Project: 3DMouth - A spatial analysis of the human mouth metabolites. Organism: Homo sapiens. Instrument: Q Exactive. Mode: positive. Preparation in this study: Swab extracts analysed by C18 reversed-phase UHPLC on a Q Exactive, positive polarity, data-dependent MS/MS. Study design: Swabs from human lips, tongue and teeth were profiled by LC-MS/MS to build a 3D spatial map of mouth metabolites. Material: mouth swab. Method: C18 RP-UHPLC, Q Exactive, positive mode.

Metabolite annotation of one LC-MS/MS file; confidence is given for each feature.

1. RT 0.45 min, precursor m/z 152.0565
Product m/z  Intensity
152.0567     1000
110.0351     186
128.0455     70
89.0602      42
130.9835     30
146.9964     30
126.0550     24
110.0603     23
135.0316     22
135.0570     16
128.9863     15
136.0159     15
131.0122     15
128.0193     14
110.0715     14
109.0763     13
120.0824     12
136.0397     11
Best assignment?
Ion formula C5H6N5O+; adduct and structure open. Estimated probability 0.93.
Fragment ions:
110.0351: C4H4N3O+ (CH2N2 lost)
126.0550: C4H6N4O+•
135.0316: C5H3N4O+ (NH3 lost)
152.0567: precursor

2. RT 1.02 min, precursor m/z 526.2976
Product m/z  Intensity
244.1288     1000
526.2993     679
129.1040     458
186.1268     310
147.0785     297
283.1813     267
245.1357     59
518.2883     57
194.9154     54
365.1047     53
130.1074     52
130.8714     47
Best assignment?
C23H40N7O7+; most likely C23H39N7O7 as [M+H]+. No structure assigned. Likely class: Polypeptides. Estimated probability 0.95.
Fragment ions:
147.0785: C8H9N3+•
244.1288: C10H18N3O4+
245.1357: C8H17N6O3+
283.1813: C18H23N2O+
526.2993: precursor

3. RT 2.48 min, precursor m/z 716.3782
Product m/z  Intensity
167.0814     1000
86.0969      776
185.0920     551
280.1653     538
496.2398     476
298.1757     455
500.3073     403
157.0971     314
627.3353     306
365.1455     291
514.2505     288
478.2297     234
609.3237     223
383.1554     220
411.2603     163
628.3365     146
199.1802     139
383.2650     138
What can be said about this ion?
C31H54N7O12+; most likely C31H53N7O12 as [M+H]+. No structure assigned. Likely class: Polypeptides. Estimated probability 0.95.
Fragment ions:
86.0969: C5H12N+
157.0971: C7H13N2O2+
167.0814: C8H11N2O2+
185.0920: C8H13N2O3+
199.1802: C11H23N2O+
280.1653: C14H22N3O3+
609.3237: C28H45N6O9+
627.3353: C28H47N6O10+ (C3H7NO2 lost)

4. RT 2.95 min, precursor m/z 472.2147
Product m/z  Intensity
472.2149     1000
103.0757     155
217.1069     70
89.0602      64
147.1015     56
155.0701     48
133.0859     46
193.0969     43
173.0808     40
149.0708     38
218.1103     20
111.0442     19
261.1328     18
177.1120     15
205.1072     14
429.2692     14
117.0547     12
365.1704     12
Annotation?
Ion formula C20H35NNaO10+; adduct and structure open. Another ion of the same compound would help confirm this. Estimated probability 0.94.
Fragment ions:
89.0602: C4H9O2+
103.0757: C5H11O2+
111.0442: C6H7O2+
117.0547: C5H9O3+
147.1015: C7H15O3+
177.1120: C8H17O4+
205.1072: C9H17O5+
472.2149: precursor

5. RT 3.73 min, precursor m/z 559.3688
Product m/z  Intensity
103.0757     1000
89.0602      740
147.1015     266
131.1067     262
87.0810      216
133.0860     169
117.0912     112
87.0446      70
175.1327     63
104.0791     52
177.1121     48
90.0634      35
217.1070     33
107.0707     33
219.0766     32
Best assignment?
Tentative composition C26H55O12+. Estimated probability 0.60.
Fragment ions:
87.0446: C4H7O2+
87.0810: C5H11O+
89.0602: C4H9O2+
103.0757: C5H11O2+
117.0912: C6H13O2+
131.1067: C7H15O2+
147.1015: C7H15O3+
175.1327: C9H19O3+
177.1121: C8H17O4+
Possible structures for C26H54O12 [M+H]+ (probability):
COCCOCCOCCOCCOCCOCCOCCOCCOCCOCCOCCOC(C)C: 24%
CCCOCCOCCOCCOCCOCCOCCOCCOCCOCCOCCOCCOC: 16%
other: 60%

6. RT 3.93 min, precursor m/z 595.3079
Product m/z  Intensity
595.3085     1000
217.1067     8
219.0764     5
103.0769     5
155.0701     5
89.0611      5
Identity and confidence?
C26H52KO12+; most likely C26H52O12 as [M+K]+. No structure assigned. Likely class: Organooxygen compounds. Another ion of the same compound would help confirm this. Estimated probability 0.91.
Fragment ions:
89.0611: C4H9O2+
217.1067: C10H17O5+
595.3085: precursor
